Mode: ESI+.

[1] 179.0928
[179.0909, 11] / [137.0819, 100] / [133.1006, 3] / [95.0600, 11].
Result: Ion C8H11N4O+, likely [M+H]+ of C8H10N4O; structure open. Retention 1505 s.
Annotated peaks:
  95.0600 C5H7N2+ (C3H4N2O lost)
  137.0819 C6H9N4+ (C2H2O lost)
  179.0909 C8H11N4O+ (precursor)

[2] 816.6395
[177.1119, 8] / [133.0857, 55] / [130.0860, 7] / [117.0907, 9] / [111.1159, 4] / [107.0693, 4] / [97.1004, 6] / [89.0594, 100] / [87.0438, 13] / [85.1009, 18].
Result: Ion C42H90NO13+, likely [M+NH4]+ of C42H86O13; structure open. Likely class: Organooxygen compounds. Retention 1337 s.
Annotated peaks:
  85.1009 C6H13+
  87.0438 C4H7O2+
  89.0594 C4H9O2+
  97.1004 C7H13+
  107.0693 C4H11O3+
  111.1159 C8H15+
  117.0907 C6H13O2+
  133.0857 C6H13O3+
  177.1119 C8H17O4+
Structure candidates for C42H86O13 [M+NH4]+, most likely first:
  CCCCCCCCCCCCCCCCCCOCCOCCOCCOCCOCCOCCOCCOCCOCCOCCOCCOCCO (48%)
  CCCCCCCCC(CCCCCCCC)COCCOCCOCCOCCOCCOCCOCCOCCOCCOCCOCCOCCO (3%)
  something else (49%)

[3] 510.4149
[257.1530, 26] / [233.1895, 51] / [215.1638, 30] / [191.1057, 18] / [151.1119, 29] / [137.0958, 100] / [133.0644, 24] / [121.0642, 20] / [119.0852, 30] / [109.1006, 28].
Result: Tentative composition C30H56NO5+. Retention 1314 s.
Annotated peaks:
  109.1006 C8H13+
  119.0852 C9H11+
  121.0642 C8H9O+
  133.0644 C9H9O+
  137.0958 C9H13O+
  151.1119 C10H15O+
  191.1057 C12H15O2+
  215.1638 C12H23O3+
  233.1895 C16H25O+
  257.1530 C17H21O2+

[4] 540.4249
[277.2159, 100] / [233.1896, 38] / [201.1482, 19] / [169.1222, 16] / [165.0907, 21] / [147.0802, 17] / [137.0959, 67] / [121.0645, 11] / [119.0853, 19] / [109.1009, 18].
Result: Tentative composition C31H58NO6+. Retention 1292 s.
Annotated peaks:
  109.1009 C8H13+
  119.0853 C9H11+
  121.0645 C8H9O+
  137.0959 C9H13O+
  147.0802 C10H11O+
  165.0907 C10H13O2+
  169.1222 C10H17O2+
  201.1482 C11H21O3+
  233.1896 C16H25O+
  277.2159 C18H29O2+

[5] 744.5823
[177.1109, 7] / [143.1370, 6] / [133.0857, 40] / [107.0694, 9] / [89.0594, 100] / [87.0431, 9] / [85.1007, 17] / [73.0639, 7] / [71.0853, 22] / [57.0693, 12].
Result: Ion C38H82NO12+, likely [M+NH4]+ of C38H78O12; structure open. Likely class: Organooxygen compounds. Retention 1294 s.
Annotated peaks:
  57.0693 C4H9+
  71.0853 C5H11+
  73.0639 C4H9O+
  85.1007 C6H13+
  87.0431 C4H7O2+
  89.0594 C4H9O2+
  107.0694 C4H11O3+
  133.0857 C6H13O3+
  177.1109 C8H17O4+
Structure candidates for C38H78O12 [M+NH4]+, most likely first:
  CCCCCCCCCCCCCCCCOCCOCCOCCOCCOCCOCCOCCOCCOCCOCCOCCO (44%)
  something else (56%)

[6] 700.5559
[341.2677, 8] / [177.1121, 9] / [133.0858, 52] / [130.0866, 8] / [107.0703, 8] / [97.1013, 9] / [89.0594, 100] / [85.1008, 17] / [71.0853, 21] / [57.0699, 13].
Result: Ion C36H78NO11+, likely [M+NH4]+ of C36H74O11; structure open. Likely class: Organooxygen compounds. Retention 1296 s.
Annotated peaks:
  57.0699 C4H9+
  71.0853 C5H11+
  85.1008 C6H13+
  89.0594 C4H9O2+
  97.1013 C7H13+
  107.0703 C4H11O3+
  133.0858 C6H13O3+
  177.1121 C8H17O4+
  341.2677 C20H37O4+
Structure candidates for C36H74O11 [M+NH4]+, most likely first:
  CCCCCCCCCCCCCCCCOCCOCCOCCOCCOCCOCCOCCOCCOCCOCCO (51%)
  something else (49%)

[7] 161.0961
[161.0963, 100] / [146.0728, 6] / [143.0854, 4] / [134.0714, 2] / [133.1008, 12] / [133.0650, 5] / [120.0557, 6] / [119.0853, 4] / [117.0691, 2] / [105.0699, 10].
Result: Composition C11H13O+; not identified further. Possibly formed in the source. Retention 1603 s.
Annotated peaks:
  105.0699 C8H9+ (C3H4O lost)
  117.0691 C9H9+ (C2H4O lost)
  119.0853 C9H11+ (C2H2O lost)
  133.0650 C9H9O+ (C2H4 lost)
  133.1008 C10H13+ (CO lost)
  134.0714 C9H10O+•
  143.0854 C11H11+ (H2O lost)
  146.0728 C10H10O+•
  161.0963 C11H13O+ (precursor)

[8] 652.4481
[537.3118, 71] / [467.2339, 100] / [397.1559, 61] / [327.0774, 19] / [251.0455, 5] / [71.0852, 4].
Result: No confident match or formula. Retention 1463 s.

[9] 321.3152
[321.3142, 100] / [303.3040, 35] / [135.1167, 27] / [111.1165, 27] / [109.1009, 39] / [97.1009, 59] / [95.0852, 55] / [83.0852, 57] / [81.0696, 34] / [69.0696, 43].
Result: Composition C22H41O+; not identified further. Likely class: Fatty Acyls. Retention 1330 s.
Annotated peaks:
  69.0696 C5H9+
  81.0696 C6H9+
  83.0852 C6H11+
  95.0852 C7H11+
  97.1009 C7H13+
  109.1009 C8H13+
  111.1165 C8H15+
  135.1167 C10H15+ (C12H26O lost)
  303.3040 C22H39+ (H2O lost)
  321.3142 C22H41O+ (precursor)

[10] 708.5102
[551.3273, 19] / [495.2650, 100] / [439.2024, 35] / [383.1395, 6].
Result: No annotation. Retention 1369 s.

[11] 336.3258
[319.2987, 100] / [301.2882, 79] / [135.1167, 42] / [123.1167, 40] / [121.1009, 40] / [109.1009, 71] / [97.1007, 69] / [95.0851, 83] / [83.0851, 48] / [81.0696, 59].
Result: Ion C22H42NO+, likely [M+H]+ of C22H41NO; structure open. Retention 1296 s.
Annotated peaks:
  81.0696 C6H9+
  83.0851 C6H11+
  95.0851 C7H11+
  97.1007 C7H13+
  109.1009 C8H13+
  121.1009 C9H13+
  123.1167 C9H15+
  135.1167 C10H15+
  301.2882 C22H37+ (H2O + NH3 lost)
  319.2987 C22H39O+ (NH3 lost)

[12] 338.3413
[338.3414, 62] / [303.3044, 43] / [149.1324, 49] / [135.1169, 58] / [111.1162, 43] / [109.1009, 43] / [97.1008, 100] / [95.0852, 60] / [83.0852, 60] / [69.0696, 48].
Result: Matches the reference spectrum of FA 22:1 amide: C22H43NO, ion [M+H]+. The chain is known only by its carbons and double bonds. Compound class: fatty acid amide. Retention 1343 s.
Annotated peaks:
  69.0696 C5H9+
  83.0852 C6H11+
  95.0852 C7H11+
  97.1008 C7H13+
  109.1009 C8H13+
  111.1162 C8H15+
  135.1169 C10H15+
  149.1324 C11H17+ (C11H27NO lost)
  303.3044 C22H39+ (H2O + NH3 lost)
  338.3414 C22H44NO+ (precursor)

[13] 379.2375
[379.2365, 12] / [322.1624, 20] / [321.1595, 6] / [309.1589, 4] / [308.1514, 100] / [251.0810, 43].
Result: Ion C24H31N2O2+, likely [M+H]+ of C24H30N2O2; structure open. Likely class: Anthracenes. Retention 1317 s.
Annotated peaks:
  251.0810 C15H11N2O2+ (C9H20 lost)
  308.1514 C19H20N2O2+•
  309.1589 C19H21N2O2+ (C5H10 lost)
  321.1595 C20H21N2O2+ (C4H10 lost)
  379.2365 C24H31N2O2+ (precursor)
Structure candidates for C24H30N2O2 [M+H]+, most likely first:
  1,4-bis(pentylamino)anthracene-9,10-dione, CCCCCNc1ccc(NCCCCC)c2c1C(=O)c1ccccc1C2=O (51%)
  1,4-bis(3-methylbutylamino)anthracene-9,10-dione, CC(C)CCNc1ccc(NCCC(C)C)c2c1C(=O)c1ccccc1C2=O (10%)
  something else (39%)

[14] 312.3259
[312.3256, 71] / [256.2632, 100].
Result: Composition C20H42NO+; not identified further. Retention 1314 s.
Annotated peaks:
  256.2632 C16H34NO+ (C4H8 lost)
  312.3256 C20H42NO+ (precursor)
Structure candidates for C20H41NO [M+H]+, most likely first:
  N-tert-butylhexadecanamide, CCCCCCCCCCCCCCCC(=O)NC(C)(C)C (20%)
  Palmitamide, N-isobutyl-, CCCCCCCCCCCCCCCC(=O)NCC(C)C (7%)
  N-butylhexadecanamide, CCCCCCCCCCCCCCCC(=O)NCCCC (4%)
  something else (69%)

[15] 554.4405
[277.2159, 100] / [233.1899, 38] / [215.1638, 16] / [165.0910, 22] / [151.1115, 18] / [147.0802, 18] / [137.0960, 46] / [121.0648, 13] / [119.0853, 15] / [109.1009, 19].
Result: Ion C32H60NO6+, likely [M+NH4]+ of C32H56O6; structure open. Retention 1306 s.
Annotated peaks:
  109.1009 C8H13+
  119.0853 C9H11+
  121.0648 C8H9O+
  137.0960 C9H13O+
  147.0802 C10H11O+
  151.1115 C10H15O+
  165.0910 C10H13O2+
  215.1638 C12H23O3+
  233.1899 C16H25O+
  277.2159 C18H29O2+

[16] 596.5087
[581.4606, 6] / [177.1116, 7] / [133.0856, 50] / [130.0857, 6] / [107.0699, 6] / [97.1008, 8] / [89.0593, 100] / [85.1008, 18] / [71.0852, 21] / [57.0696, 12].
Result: Ion C32H70NO8+, likely [M+NH4]+ of C32H66O8; structure open. Likely class: Organooxygen compounds. Retention 1346 s.
Annotated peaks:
  57.0696 C4H9+
  71.0852 C5H11+
  85.1008 C6H13+
  97.1008 C7H13+
  107.0699 C4H11O3+
Structure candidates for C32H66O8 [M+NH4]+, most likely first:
  CCCCCCCCCCCCCCCCCCOCCOCCOCCOCCOCCOCCOCCO (51%)
  something else (49%)

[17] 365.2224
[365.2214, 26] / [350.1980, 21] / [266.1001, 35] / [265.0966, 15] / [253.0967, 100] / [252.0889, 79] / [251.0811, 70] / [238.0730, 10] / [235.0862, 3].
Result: Ion C23H29N2O2+, likely [M+H]+ of C23H28N2O2; structure open. Likely class: Anthracenes. Retention 1291 s.
Annotated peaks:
  238.0730 C14H10N2O2+•
  251.0811 C15H11N2O2+ (C8H18 lost)
  252.0889 C15H12N2O2+•
  253.0967 C15H13N2O2+ (C8H16 lost)
  265.0966 C16H13N2O2+ (C7H16 lost)
  350.1980 C22H26N2O2+•
  365.2214 C23H29N2O2+ (precursor)
Structure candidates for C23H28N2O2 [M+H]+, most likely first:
  1-(methylamino)-4-(octylamino)anthracene-9,10-dione, CCCCCCCCNc1ccc(NC)c2c1C(=O)c1ccccc1C2=O (47%)
  1-(2-ethylhexylamino)-4-(methylamino)anthracene-9,10-dione, CCCCC(CC)CNc1ccc(NC)c2c1C(=O)c1ccccc1C2=O (18%)
  something else (35%)

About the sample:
Mass spectrometer: Q Exactive
Sample: run type: blank
Title: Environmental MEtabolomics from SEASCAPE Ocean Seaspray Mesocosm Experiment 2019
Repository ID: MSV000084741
